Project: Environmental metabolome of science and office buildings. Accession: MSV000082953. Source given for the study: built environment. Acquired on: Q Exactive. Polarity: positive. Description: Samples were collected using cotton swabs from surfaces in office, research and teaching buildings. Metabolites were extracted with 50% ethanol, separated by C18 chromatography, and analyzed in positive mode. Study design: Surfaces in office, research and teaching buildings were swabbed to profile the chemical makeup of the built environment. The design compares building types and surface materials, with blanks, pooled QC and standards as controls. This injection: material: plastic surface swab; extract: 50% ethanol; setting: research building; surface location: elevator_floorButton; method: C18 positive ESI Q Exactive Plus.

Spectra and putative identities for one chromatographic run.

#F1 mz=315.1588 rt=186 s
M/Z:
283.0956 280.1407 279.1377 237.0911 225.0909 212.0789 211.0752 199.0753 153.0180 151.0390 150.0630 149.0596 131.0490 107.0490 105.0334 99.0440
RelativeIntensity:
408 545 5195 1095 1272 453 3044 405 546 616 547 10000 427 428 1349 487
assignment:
- - [C19H19O2+ (loss of 2 H2O)] [C16H13O2+ (loss of C3H10O2)] [C15H13O2+ (loss of C4H10O2)] - [C14H11O2+ (loss of C5H12O2)] [C13H11O2+ (loss of C6H12O2)] [C7H5O4+ (loss of C12H18)] [C8H7O3+ (loss of C11H16O)] - [C9H9O2+ (loss of C10H14O2)] [C9H7O+ (loss of C10H16O3)] [C7H7O+] [C7H5O+] [C5H7O2+]
Ion formula C19H23O4+; adduct and structure open.

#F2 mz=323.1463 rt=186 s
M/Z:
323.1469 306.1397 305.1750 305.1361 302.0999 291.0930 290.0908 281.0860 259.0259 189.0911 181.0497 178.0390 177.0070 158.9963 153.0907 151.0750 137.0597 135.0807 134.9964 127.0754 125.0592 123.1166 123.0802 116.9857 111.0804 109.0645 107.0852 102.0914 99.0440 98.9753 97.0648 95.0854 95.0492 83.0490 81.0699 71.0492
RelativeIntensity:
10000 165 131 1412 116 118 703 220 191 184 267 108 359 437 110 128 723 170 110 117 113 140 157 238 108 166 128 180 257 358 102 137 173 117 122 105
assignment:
[C15H24NaO6+ (precursor)] - - [C15H22NaO5+ (loss of H2O)] - - - - - [C12H13O2+ (loss of C3H11NaO4)] [C9H9O4+ (loss of C6H15NaO2)] - - - [C9H13O2+ (loss of C6H11NaO4)] [C9H11O2+ (loss of C6H13NaO4)] [C8H9O2+ (loss of C7H15NaO4)] [C9H11O+ (loss of C6H13NaO5)] - [C7H11O2+ (loss of C8H13NaO4)] [C7H9O2+ (loss of C8H15NaO4)] [C9H15+] [C8H11O+] - [C7H11O+] [C7H9O+] [C8H11+] - [C5H7O2+] - [C6H9O+] [C7H11+] [C6H7O+] [C5H7O+] [C6H9+] [C4H7O+]
Likely formula C15H24O6 ([M+Na]+, ion C15H24NaO6+).

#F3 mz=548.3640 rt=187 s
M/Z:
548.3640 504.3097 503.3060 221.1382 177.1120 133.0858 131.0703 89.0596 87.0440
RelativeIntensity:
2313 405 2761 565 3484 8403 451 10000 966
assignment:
[C24H54NO12+ (precursor)] - [C22H47O12+ (loss of C2H7N)] [C10H21O5+] [C8H17O4+] [C6H13O3+] [C6H11O3+] [C4H9O2+] [C4H7O2+]
Likely formula C24H50O12 ([M+NH4]+, ion C24H54NO12+). Class: Organooxygen compounds.
Ranked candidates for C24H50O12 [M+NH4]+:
- CCOCCOCCOCCOCCOCCOCCOCCOCCOCCOCCOCCO (in silico), p=0.13
- none of these, p=0.87

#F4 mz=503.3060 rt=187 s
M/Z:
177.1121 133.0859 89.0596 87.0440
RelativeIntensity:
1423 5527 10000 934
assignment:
[C8H17O4+] [C6H13O3+] [C4H9O2+] [C4H7O2+]
[M+H]+, C22H46O12, OCCOCCOCCOCCOCCOCCOCCOCCOCCOCCOCCO, undecaethylene glycol [level 2]. Class: Organooxygen compounds. Possibly an in-source product of F3.

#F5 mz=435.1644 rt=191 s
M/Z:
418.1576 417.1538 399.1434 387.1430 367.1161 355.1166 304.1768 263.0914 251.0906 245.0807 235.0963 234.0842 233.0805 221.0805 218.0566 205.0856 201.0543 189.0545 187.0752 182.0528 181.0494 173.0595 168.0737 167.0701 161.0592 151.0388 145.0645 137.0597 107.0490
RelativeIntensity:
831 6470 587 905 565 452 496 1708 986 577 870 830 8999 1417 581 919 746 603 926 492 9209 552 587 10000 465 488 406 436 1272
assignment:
- [C22H25O8+ (loss of H2O)] [C22H23O7+ (loss of 2 H2O)] [C21H23O7+ (loss of CH4O2)] [C21H19O6+ (loss of CH8O3)] [C20H19O6+ (loss of C2H8O3)] - [C14H15O5+ (loss of C8H12O4)] [C13H15O5+ (loss of C9H12O4)] [C14H13O4+ (loss of C8H14O5)] [C13H15O4+] - [C13H13O4+] [C12H13O4+] - [C12H13O3+] [C12H9O3+] [C11H9O3+] [C12H11O2+] - [C9H9O4+] [C11H9O2+] - [C9H11O3+] [C10H9O2+] [C8H7O3+] [C10H9O+] [C8H9O2+] [C7H7O+]
Likely formula C22H26O9 ([M+H]+, ion C22H27O9+). Class: Furanoid lignans.
Ranked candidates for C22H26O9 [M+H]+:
- Ciwujiatone, COc1cc(C(=O)C2COC(c3cc(OC)c(O)c(OC)c3)C2CO)cc(OC)c1O, p=0.45
- COc1cc(C2OCC3C2COC3(O)c2cc(OC)c(O)c(OC)c2)cc(OC)c1O (in silico), p=0.03
- none of these, p=0.52
